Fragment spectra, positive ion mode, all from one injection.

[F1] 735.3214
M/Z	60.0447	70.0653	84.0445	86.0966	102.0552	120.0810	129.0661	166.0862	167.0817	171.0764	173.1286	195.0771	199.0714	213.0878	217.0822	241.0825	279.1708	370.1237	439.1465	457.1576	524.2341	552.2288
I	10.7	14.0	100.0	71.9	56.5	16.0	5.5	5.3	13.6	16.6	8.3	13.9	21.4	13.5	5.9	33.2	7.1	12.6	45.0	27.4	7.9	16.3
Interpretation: Composition C33H47N6O13+; not identified further. Estimated probability 0.91. RT = 4.6 min.
Fragment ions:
  m/z 457.1576 C18H25N4O10+
  m/z 279.1708 C15H23N2O3+
  m/z 217.0822 C8H13N2O5+
  m/z 199.0714 C8H11N2O4+
  m/z 195.0771 C9H11N2O3+
  m/z 173.1286 C8H17N2O2+
  m/z 171.0764 C7H11N2O3+
  m/z 167.0817 C8H11N2O2+
  m/z 166.0862 C9H12NO2+
  m/z 129.0661 C5H9N2O2+
  m/z 120.0810 C8H10N+
  m/z 102.0552 C4H8NO2+
  m/z 86.0966 C5H12N+
  m/z 84.0445 C4H6NO+
  m/z 70.0653 C4H8N+
  m/z 60.0447 C2H6NO+

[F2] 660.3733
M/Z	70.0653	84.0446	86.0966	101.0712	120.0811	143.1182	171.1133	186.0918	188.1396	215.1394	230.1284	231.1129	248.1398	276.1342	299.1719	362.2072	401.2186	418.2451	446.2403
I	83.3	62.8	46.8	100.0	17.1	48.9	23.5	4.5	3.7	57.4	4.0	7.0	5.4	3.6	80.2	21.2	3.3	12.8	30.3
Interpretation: Ion C32H50N7O8+, likely [M+H]+ of C32H49N7O8; structure open. Estimated probability 0.98. RT = 4.6 min.
Structure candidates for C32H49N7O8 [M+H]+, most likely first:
  CC(C)CC(NC(=O)CN)C(=O)NC(CCC(N)=O)C(=O)NC(Cc1ccccc1)C(=O)N1CCCC1C(=O)NC(C(=O)O)C(C)C (in silico): 15%
  something else: 85%
Fragment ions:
  m/z 446.2403 C22H32N5O5+
  m/z 362.2072 C19H28N3O4+
  m/z 248.1398 C13H18N3O2+
  m/z 231.1129 C13H15N2O2+
  m/z 215.1394 C10H19N2O3+
  m/z 186.0918 C12H12NO+
  m/z 171.1133 C8H15N2O2+
  m/z 143.1182 C7H15N2O+
  m/z 120.0811 C8H10N+
  m/z 101.0712 C4H9N2O+
  m/z 86.0966 C5H12N+
  m/z 84.0446 C4H6NO+
  m/z 70.0653 C4H8N+

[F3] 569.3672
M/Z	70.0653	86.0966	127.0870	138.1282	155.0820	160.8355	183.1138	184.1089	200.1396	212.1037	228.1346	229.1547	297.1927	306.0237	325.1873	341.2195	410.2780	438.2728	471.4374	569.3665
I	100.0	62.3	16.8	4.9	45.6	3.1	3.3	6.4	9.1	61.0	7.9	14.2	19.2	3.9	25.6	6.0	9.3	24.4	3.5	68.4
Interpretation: Ion C27H49N6O7+, likely [M+H]+ of C27H48N6O7; structure open. Estimated probability 0.99. RT = 4.7 min.
Fragment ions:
  m/z 569.3665 C27H49N6O7+ (precursor)
  m/z 438.2728 C21H36N5O5+
  m/z 410.2780 C20H36N5O4+
  m/z 341.2195 C16H29N4O4+
  m/z 325.1873 C15H25N4O4+
  m/z 229.1547 C11H21N2O3+
  m/z 228.1346 C10H18N3O3+
  m/z 212.1037 C9H14N3O3+
  m/z 200.1396 C9H18N3O2+
  m/z 184.1089 C8H14N3O2+
  m/z 155.0820 C7H11N2O2+
  m/z 138.1282 C9H16N+
  m/z 127.0870 C6H11N2O+
  m/z 86.0966 C5H12N+
  m/z 70.0653 C4H8N+

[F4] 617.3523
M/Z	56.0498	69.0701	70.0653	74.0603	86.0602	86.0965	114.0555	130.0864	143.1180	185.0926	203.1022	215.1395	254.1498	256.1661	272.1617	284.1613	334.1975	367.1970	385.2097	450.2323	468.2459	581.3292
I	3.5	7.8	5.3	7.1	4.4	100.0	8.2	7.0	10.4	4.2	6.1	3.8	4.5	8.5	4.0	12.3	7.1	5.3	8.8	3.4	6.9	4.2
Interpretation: Ion C27H49N6O10+, likely [M+H]+ of C27H48N6O10; structure open. Estimated probability 0.91. RT = 4.5 min.
Fragment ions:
  m/z 581.3292 C27H45N6O8+ (loss of 2 H2O)
  m/z 468.2459 C21H34N5O7+
  m/z 334.1975 C14H28N3O6+
  m/z 284.1613 C13H22N3O4+
  m/z 272.1617 C12H22N3O4+
  m/z 256.1661 C12H22N3O3+
  m/z 254.1498 C12H20N3O3+
  m/z 203.1022 C8H15N2O4+
  m/z 185.0926 C8H13N2O3+
  m/z 143.1180 C7H15N2O+
  m/z 130.0864 C6H12NO2+
  m/z 114.0555 C5H8NO2+
  m/z 86.0965 C5H12N+
  m/z 86.0602 C4H8NO+
  m/z 74.0603 C3H8NO+
  m/z 70.0653 C4H8N+
  m/z 69.0701 C5H9+

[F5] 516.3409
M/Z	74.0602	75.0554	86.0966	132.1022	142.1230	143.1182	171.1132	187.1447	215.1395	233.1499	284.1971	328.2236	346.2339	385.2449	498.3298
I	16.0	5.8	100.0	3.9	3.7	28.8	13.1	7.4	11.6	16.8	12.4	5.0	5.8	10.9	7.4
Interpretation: Ion C24H46N5O7+, likely [M+H]+ of C24H45N5O7; structure open. Estimated probability 0.99. RT = 4.7 min.
Fragment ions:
  m/z 498.3298 C24H44N5O6+ (loss of H2O)
  m/z 385.2449 C18H33N4O5+
  m/z 346.2339 C16H32N3O5+
  m/z 328.2236 C16H30N3O4+
  m/z 284.1971 C14H26N3O3+
  m/z 233.1499 C10H21N2O4+
  m/z 215.1395 C10H19N2O3+
  m/z 187.1447 C9H19N2O2+
  m/z 171.1132 C8H15N2O2+
  m/z 143.1182 C7H15N2O+
  m/z 86.0966 C5H12N+
  m/z 75.0554 C2H7N2O+
  m/z 74.0602 C3H8NO+

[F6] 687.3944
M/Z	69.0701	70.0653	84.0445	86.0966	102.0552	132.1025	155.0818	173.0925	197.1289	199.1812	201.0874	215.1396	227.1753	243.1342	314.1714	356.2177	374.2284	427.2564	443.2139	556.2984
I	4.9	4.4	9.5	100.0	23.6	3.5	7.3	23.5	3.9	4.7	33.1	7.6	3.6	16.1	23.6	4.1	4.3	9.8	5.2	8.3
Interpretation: Ion C31H55N6O11+, likely [M+H]+ of C31H54N6O11; structure open. Class: Carboxylic acids and derivatives. Estimated probability 0.99. RT = 4.6 min.
Fragment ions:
  m/z 556.2984 C25H42N5O9+
  m/z 443.2139 C19H31N4O8+
  m/z 374.2284 C17H32N3O6+
  m/z 356.2177 C17H30N3O5+
  m/z 314.1714 C14H24N3O5+
  m/z 243.1342 C11H19N2O4+
  m/z 215.1396 C10H19N2O3+
  m/z 201.0874 C8H13N2O4+
  m/z 199.1812 C11H23N2O+
  m/z 173.0925 C7H13N2O3+
  m/z 155.0818 C7H11N2O2+
  m/z 102.0552 C4H8NO2+
  m/z 86.0966 C5H12N+
  m/z 84.0445 C4H6NO+
  m/z 70.0653 C4H8N+
  m/z 69.0701 C5H9+

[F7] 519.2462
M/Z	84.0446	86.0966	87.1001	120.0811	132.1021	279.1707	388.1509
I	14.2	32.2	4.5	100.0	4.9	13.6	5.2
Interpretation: Ion C25H35N4O8+, likely [M+H]+ of C25H34N4O8; structure open. Class: Polypeptides. Estimated probability 0.97. RT = 4.7 min.
Structure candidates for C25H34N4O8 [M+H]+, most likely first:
  CC(C)CC(NC(=O)C(Cc1ccccc1)NC(=O)C(CCC(=O)O)NC(=O)C1CCC(=O)N1)C(=O)O (in silico): 17%
  something else: 83%
Fragment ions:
  m/z 388.1509 C19H22N3O6+
  m/z 279.1707 C15H23N2O3+
  m/z 132.1021 C6H14NO2+
  m/z 120.0811 C8H10N+
  m/z 86.0966 C5H12N+
  m/z 84.0446 C4H6NO+

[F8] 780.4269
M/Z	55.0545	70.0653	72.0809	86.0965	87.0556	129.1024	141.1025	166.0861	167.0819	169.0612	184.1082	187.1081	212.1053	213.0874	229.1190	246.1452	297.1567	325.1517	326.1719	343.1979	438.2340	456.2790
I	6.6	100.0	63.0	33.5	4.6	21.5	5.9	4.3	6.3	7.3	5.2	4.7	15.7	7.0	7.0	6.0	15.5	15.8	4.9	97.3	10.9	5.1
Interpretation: Ion C35H58N9O11+, likely [M+H]+ of C35H57N9O11; structure open. Estimated probability 0.95. RT = 4.7 min.
Fragment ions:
  m/z 246.1452 C10H20N3O4+
  m/z 213.0874 C9H13N2O4+
  m/z 187.1081 C8H15N2O3+
  m/z 184.1082 C8H14N3O2+
  m/z 169.0612 C7H9N2O3+
  m/z 167.0819 C8H11N2O2+
  m/z 166.0861 C9H12NO2+
  m/z 141.1025 C7H13N2O+
  m/z 129.1024 C6H13N2O+
  m/z 87.0556 C3H7N2O+
  m/z 86.0965 C5H12N+
  m/z 72.0809 C4H10N+
  m/z 70.0653 C4H8N+
  m/z 55.0545 C4H7+

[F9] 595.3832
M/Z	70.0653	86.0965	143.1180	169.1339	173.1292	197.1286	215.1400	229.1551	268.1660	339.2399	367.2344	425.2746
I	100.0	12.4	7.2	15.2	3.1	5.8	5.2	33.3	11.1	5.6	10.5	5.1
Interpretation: Ion C29H51N6O7+, likely [M+H]+ of C29H50N6O7; structure open. Estimated probability 0.99. RT = 4.7 min.
Fragment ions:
  m/z 367.2344 C18H31N4O4+
  m/z 268.1660 C13H22N3O3+
  m/z 229.1551 C11H21N2O3+
  m/z 215.1400 C10H19N2O3+
  m/z 197.1286 C10H17N2O2+
  m/z 169.1339 C9H17N2O+
  m/z 143.1180 C7H15N2O+
  m/z 86.0965 C5H12N+
  m/z 70.0653 C4H8N+

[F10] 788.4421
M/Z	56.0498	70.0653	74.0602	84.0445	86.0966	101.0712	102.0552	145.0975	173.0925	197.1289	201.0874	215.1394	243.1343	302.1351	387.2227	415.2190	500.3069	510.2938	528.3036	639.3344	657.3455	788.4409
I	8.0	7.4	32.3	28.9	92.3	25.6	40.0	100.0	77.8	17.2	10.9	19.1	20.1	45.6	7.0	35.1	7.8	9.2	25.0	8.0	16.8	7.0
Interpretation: Ion C35H62N7O13+, likely [M+H]+ of C35H61N7O13; structure open. Estimated probability 0.96. RT = 4.6 min.
Fragment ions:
  m/z 788.4409 C35H62N7O13+ (precursor)
  m/z 639.3344 C29H47N6O10+
  m/z 243.1343 C11H19N2O4+
  m/z 215.1394 C10H19N2O3+
  m/z 201.0874 C8H13N2O4+
  m/z 197.1289 C10H17N2O2+
  m/z 173.0925 C7H13N2O3+
  m/z 145.0975 C6H13N2O2+
  m/z 102.0552 C4H8NO2+
  m/z 101.0712 C4H9N2O+
  m/z 86.0966 C5H12N+
  m/z 84.0445 C4H6NO+
  m/z 74.0602 C3H8NO+
  m/z 70.0653 C4H8N+
  m/z 56.0498 C3H6N+

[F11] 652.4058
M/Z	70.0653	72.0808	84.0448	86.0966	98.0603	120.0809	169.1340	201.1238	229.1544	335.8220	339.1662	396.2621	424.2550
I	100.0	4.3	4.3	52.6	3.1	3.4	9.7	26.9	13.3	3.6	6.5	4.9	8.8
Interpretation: Ion C31H54N7O8+, likely [M+H]+ of C31H53N7O8; structure open. Estimated probability 0.96. RT = 4.8 min.
Fragment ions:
  m/z 424.2550 C20H34N5O5+
  m/z 339.1662 C15H23N4O5+
  m/z 229.1544 C11H21N2O3+
  m/z 201.1238 C9H17N2O3+
  m/z 169.1340 C9H17N2O+
  m/z 86.0966 C5H12N+
  m/z 84.0448 C4H6NO+
  m/z 72.0808 C4H10N+
  m/z 70.0653 C4H8N+

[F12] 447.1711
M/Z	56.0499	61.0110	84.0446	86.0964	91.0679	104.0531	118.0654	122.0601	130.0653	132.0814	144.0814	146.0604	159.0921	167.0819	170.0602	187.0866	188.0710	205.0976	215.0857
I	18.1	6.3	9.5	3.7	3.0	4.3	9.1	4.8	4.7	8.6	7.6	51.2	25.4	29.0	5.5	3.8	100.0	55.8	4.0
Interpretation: Ion C21H27N4O5S+, likely [M+H]+ of C21H26N4O5S; structure open. Estimated probability 1.00. RT = 4.6 min.
Structure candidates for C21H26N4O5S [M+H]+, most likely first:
  CSCCC(NC(=O)C1CCC(=O)N1)C(=O)NC(Cc1c[nH]c2ccccc12)C(=O)O (in silico): 22%
  something else: 78%
Fragment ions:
  m/z 205.0976 C11H13N2O2+
  m/z 188.0710 C11H10NO2+
  m/z 167.0819 C8H11N2O2+
  m/z 159.0921 C10H11N2+
  m/z 146.0604 C9H8NO+
  m/z 144.0814 C10H10N+
  m/z 132.0814 C9H10N+
  m/z 130.0653 C9H8N+
  m/z 122.0601 C7H8NO+
  m/z 118.0654 C8H8N+
  m/z 104.0531 C4H10NS+
  m/z 84.0446 C4H6NO+
  m/z 61.0110 C2H5S+
  m/z 56.0499 C3H6N+

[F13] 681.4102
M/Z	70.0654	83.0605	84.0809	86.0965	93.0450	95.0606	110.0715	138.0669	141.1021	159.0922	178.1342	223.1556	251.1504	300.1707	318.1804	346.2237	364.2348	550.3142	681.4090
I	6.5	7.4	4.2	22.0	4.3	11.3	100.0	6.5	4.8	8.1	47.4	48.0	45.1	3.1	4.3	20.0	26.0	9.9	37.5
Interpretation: Ion C35H53N8O6+, likely [M+H]+ of C35H52N8O6; structure open. Estimated probability 0.98. RT = 4.6 min.
Fragment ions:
  m/z 681.4090 C35H53N8O6+ (precursor)
  m/z 364.2348 C18H30N5O3+
  m/z 178.1342 C10H16N3+
  m/z 159.0922 C10H11N2+
  m/z 141.1021 C7H13N2O+
  m/z 138.0669 C6H8N3O+
  m/z 110.0715 C5H8N3+
  m/z 95.0606 C5H7N2+
  m/z 93.0450 C5H5N2+
  m/z 86.0965 C5H12N+
  m/z 84.0809 C5H10N+
  m/z 83.0605 C4H7N2+
  m/z 70.0654 C4H8N+

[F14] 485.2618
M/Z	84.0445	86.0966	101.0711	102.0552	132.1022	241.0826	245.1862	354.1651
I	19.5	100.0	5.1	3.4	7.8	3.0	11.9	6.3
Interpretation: Composition C22H37N4O8+; not identified further. Estimated probability 0.96. RT = 4.6 min.
Fragment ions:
  m/z 354.1651 C16H24N3O6+
  m/z 245.1862 C12H25N2O3+
  m/z 132.1022 C6H14NO2+
  m/z 101.0711 C4H9N2O+
  m/z 86.0966 C5H12N+
  m/z 84.0445 C4H6NO+

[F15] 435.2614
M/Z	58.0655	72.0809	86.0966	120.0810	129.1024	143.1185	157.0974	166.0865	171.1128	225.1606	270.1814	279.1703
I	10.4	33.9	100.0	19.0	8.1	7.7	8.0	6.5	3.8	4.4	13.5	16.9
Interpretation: Ion C22H35N4O5+, likely [M+H]+ of C22H34N4O5; structure open. Estimated probability 1.00. RT = 4.6 min.
Structure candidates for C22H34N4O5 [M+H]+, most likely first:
  CC(C)CC(NC(=O)CNC(=O)C(N)C(C)C)C(=O)NC(Cc1ccccc1)C(=O)O (in silico): 14%
  something else: 86%
Fragment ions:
  m/z 279.1703 C15H23N2O3+
  m/z 270.1814 C13H24N3O3+
  m/z 225.1606 C12H21N2O2+
  m/z 166.0865 C9H12NO2+
  m/z 157.0974 C7H13N2O2+
  m/z 143.1185 C7H15N2O+
  m/z 129.1024 C6H13N2O+
  m/z 120.0810 C8H10N+
  m/z 86.0966 C5H12N+
  m/z 72.0809 C4H10N+
  m/z 58.0655 C3H8N+

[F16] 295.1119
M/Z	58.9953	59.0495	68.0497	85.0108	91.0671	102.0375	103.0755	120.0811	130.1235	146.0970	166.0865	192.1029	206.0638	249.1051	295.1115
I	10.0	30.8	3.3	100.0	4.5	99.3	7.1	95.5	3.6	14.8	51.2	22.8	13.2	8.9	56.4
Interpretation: Ion C14H19N2O3S+, likely [M+H]+ of C14H18N2O3S; structure open. Class: Carboxylic acids and derivatives. Estimated probability 0.92. RT = 4.7 min.
Structure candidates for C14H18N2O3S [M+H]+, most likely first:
  CC1NC(C(=O)NC(Cc2ccccc2)C(=O)O)CS1: 20%
  something else: 80%
Fragment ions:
  m/z 295.1115 C14H19N2O3S+ (precursor)
  m/z 249.1051 C13H17N2OS+ (loss of CH2O2)
  m/z 206.0638 C11H12NOS+ (loss of C3H7NO2)
  m/z 192.1029 C11H14NO2+
  m/z 166.0865 C9H12NO2+
  m/z 146.0970 C10H12N+
  m/z 120.0811 C8H10N+
  m/z 103.0755 C5H11O2+
  m/z 102.0375 C4H8NS+
  m/z 85.0108 C4H5S+
  m/z 59.0495 C3H7O+
  m/z 58.9953 C2H3S+

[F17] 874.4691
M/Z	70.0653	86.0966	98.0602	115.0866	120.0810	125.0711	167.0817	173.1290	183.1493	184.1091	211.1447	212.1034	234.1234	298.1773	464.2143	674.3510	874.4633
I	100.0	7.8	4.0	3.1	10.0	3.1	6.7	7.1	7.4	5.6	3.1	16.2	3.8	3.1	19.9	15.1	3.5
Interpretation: Ion C41H64N9O12+, likely [M+H]+ of C41H63N9O12; structure open. Estimated probability 0.96. RT = 4.6 min.
Fragment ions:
  m/z 874.4633 C41H64N9O12+ (precursor)
  m/z 212.1034 C9H14N3O3+
  m/z 184.1091 C8H14N3O2+
  m/z 183.1493 C10H19N2O+
  m/z 173.1290 C8H17N2O2+
  m/z 167.0817 C8H11N2O2+
  m/z 120.0810 C8H10N+
  m/z 86.0966 C5H12N+
  m/z 70.0653 C4H8N+

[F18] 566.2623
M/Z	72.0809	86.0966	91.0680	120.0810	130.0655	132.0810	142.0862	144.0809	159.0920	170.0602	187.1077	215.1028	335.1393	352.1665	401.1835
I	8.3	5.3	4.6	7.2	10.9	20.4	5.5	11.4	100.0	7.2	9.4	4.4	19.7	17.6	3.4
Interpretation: Ion C29H36N5O7+, likely [M+H]+ of C29H35N5O7; structure open. Class: Polypeptides. Estimated probability 0.95. RT = 4.7 min.
Structure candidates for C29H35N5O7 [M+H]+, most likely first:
  CC(C)C(NC(=O)C(N)CC(=O)O)C(=O)NC(Cc1c[nH]c2ccccc12)C(=O)NC(Cc1ccccc1)C(=O)O (in silico): 13%
  CC(C)C(N)C(=O)NC(CC(=O)O)C(=O)NC(Cc1c[nH]c2ccccc12)C(=O)NC(Cc1ccccc1)C(=O)O (in silico): 5%
  something else: 82%
Fragment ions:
  m/z 352.1665 C20H22N3O3+
  m/z 335.1393 C20H19N2O3+
  m/z 215.1028 C9H15N2O4+
  m/z 187.1077 C8H15N2O3+
  m/z 170.0602 C11H8NO+
  m/z 159.0920 C10H11N2+
  m/z 144.0809 C10H10N+
  m/z 142.0862 C7H12NO2+
  m/z 132.0810 C9H10N+
  m/z 130.0655 C9H8N+
  m/z 120.0810 C8H10N+
  m/z 86.0966 C5H12N+
  m/z 72.0809 C4H10N+

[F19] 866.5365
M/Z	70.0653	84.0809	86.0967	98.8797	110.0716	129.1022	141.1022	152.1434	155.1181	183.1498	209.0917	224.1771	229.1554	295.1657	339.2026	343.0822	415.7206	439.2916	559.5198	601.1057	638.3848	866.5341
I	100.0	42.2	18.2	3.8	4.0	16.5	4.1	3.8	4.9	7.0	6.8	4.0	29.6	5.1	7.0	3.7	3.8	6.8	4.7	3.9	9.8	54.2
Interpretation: Ion C41H72N9O11+, likely [M+H]+ of C41H71N9O11; structure open. Estimated probability 0.92. RT = 4.6 min.
Fragment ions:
  m/z 866.5341 C41H72N9O11+ (precursor)
  m/z 229.1554 C11H21N2O3+
  m/z 209.0917 C10H13N2O3+
  m/z 183.1498 C10H19N2O+
  m/z 155.1181 C8H15N2O+
  m/z 141.1022 C7H13N2O+
  m/z 129.1022 C6H13N2O+
  m/z 110.0716 C5H8N3+
  m/z 86.0967 C5H12N+
  m/z 84.0809 C5H10N+
  m/z 70.0653 C4H8N+

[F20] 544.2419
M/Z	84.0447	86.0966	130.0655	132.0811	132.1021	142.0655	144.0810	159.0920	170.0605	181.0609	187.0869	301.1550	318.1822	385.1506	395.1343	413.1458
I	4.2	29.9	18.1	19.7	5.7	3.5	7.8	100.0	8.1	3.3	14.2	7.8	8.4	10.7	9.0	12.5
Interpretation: Ion C26H34N5O8+, likely [M+H]+ of C26H33N5O8; structure open. Class: Polypeptides. Estimated probability 0.99. RT = 4.7 min.
Fragment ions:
  m/z 413.1458 C20H21N4O6+
  m/z 395.1343 C20H19N4O5+
  m/z 385.1506 C19H21N4O5+
  m/z 318.1822 C17H24N3O3+
  m/z 301.1550 C17H21N2O3+
  m/z 187.0869 C11H11N2O+
  m/z 170.0605 C11H8NO+
  m/z 159.0920 C10H11N2+
  m/z 144.0810 C10H10N+
  m/z 132.1021 C6H14NO2+
  m/z 132.0811 C9H10N+
  m/z 130.0655 C9H8N+
  m/z 86.0966 C5H12N+
  m/z 84.0447 C4H6NO+

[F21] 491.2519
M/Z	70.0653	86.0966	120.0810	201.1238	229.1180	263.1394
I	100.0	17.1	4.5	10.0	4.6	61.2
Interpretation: Composition C24H35N4O7+; not identified further. Estimated probability 1.00. RT = 4.5 min.
Fragment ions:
  m/z 263.1394 C14H19N2O3+
  m/z 229.1180 C10H17N2O4+
  m/z 201.1238 C9H17N2O3+
  m/z 120.0810 C8H10N+
  m/z 86.0966 C5H12N+
  m/z 70.0653 C4H8N+

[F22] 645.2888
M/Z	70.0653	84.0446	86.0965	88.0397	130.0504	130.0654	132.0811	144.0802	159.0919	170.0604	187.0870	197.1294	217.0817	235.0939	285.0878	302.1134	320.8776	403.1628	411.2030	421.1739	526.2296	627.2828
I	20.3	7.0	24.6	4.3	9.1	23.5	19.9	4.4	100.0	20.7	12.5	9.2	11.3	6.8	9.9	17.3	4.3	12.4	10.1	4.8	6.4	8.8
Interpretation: Ion C30H41N6O10+, likely [M+H]+ of C30H40N6O10; structure open. Estimated probability 0.94. RT = 4.6 min.
Structure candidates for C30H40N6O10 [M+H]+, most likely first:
  CCC(C)C(NC(=O)C1CCC(=O)N1)C(=O)NC(Cc1c[nH]c2ccccc12)C(=O)NC(CC(=O)O)C(=O)NC(C(=O)O)C(C)O (in silico): 7%
  CC(C)CC(NC(=O)C1CCC(=O)N1)C(=O)NC(Cc1c[nH]c2ccccc12)C(=O)NC(CC(=O)O)C(=O)NC(C(=O)O)C(C)O (in silico): 3%
  something else: 90%
Fragment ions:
  m/z 526.2296 C26H32N5O7+
  m/z 421.1739 C19H25N4O7+
  m/z 302.1134 C15H16N3O4+
  m/z 217.0817 C8H13N2O5+
  m/z 197.1294 C10H17N2O2+
  m/z 187.0870 C11H11N2O+
  m/z 170.0604 C11H8NO+
  m/z 159.0919 C10H11N2+
  m/z 144.0802 C10H10N+
  m/z 132.0811 C9H10N+
  m/z 130.0654 C9H8N+
  m/z 130.0504 C5H8NO3+
  m/z 88.0397 C3H6NO2+
  m/z 86.0965 C5H12N+
  m/z 84.0446 C4H6NO+
  m/z 70.0653 C4H8N+

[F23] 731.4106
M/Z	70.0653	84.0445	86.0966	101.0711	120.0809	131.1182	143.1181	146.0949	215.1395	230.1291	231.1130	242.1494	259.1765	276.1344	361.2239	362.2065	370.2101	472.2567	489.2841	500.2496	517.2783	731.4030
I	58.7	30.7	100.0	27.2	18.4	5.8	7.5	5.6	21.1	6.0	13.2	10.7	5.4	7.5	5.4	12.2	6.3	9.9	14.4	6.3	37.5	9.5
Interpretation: Ion C35H55N8O9+, likely [M+H]+ of C35H54N8O9; structure open. Estimated probability 0.96. RT = 4.7 min.
Fragment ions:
  m/z 731.4030 C35H55N8O9+ (precursor)
  m/z 370.2101 C16H28N5O5+
  m/z 276.1344 C14H18N3O3+
  m/z 259.1765 C11H23N4O3+
  m/z 242.1494 C11H20N3O3+
  m/z 231.1130 C13H15N2O2+
  m/z 230.1291 C13H16N3O+
  m/z 215.1395 C10H19N2O3+
  m/z 143.1181 C7H15N2O+
  m/z 131.1182 C6H15N2O+
  m/z 120.0809 C8H10N+
  m/z 101.0711 C4H9N2O+
  m/z 86.0966 C5H12N+
  m/z 84.0445 C4H6NO+
  m/z 70.0653 C4H8N+

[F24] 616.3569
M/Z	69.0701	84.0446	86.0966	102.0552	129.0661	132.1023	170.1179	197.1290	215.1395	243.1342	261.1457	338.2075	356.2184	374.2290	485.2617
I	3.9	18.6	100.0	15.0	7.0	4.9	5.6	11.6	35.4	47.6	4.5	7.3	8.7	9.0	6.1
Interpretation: Ion C28H50N5O10+, likely [M+H]+ of C28H49N5O10; structure open. Estimated probability 1.00. RT = 4.6 min.
Fragment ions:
  m/z 485.2617 C22H37N4O8+
  m/z 374.2290 C17H32N3O6+
  m/z 356.2184 C17H30N3O5+
  m/z 338.2075 C17H28N3O4+
  m/z 261.1457 C11H21N2O5+
  m/z 243.1342 C11H19N2O4+
  m/z 215.1395 C10H19N2O3+
  m/z 197.1290 C10H17N2O2+
  m/z 170.1179 C9H16NO2+
  m/z 132.1023 C6H14NO2+
  m/z 129.0661 C5H9N2O2+
  m/z 102.0552 C4H8NO2+
  m/z 86.0966 C5H12N+
  m/z 84.0446 C4H6NO+

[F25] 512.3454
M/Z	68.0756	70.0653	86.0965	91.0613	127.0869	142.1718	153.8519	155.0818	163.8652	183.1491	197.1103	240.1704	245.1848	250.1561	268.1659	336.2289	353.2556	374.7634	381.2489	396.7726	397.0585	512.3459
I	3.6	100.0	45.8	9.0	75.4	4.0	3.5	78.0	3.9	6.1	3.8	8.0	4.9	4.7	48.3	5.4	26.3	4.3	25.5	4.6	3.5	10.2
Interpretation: Ion C25H46N5O6+, likely [M+H]+ of C25H45N5O6; structure open. Class: Polypeptides. Estimated probability 0.99. RT = 4.7 min.
Fragment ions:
  m/z 512.3459 C25H46N5O6+ (precursor)
  m/z 381.2489 C19H33N4O4+
  m/z 353.2556 C18H33N4O3+
  m/z 336.2289 C18H30N3O3+
  m/z 268.1659 C13H22N3O3+
  m/z 250.1561 C13H20N3O2+
  m/z 240.1704 C12H22N3O2+
  m/z 183.1491 C10H19N2O+
  m/z 155.0818 C7H11N2O2+
  m/z 127.0869 C6H11N2O+
  m/z 86.0965 C5H12N+
  m/z 70.0653 C4H8N+

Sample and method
Source: Homo sapiens
Instrument: Q Exactive
This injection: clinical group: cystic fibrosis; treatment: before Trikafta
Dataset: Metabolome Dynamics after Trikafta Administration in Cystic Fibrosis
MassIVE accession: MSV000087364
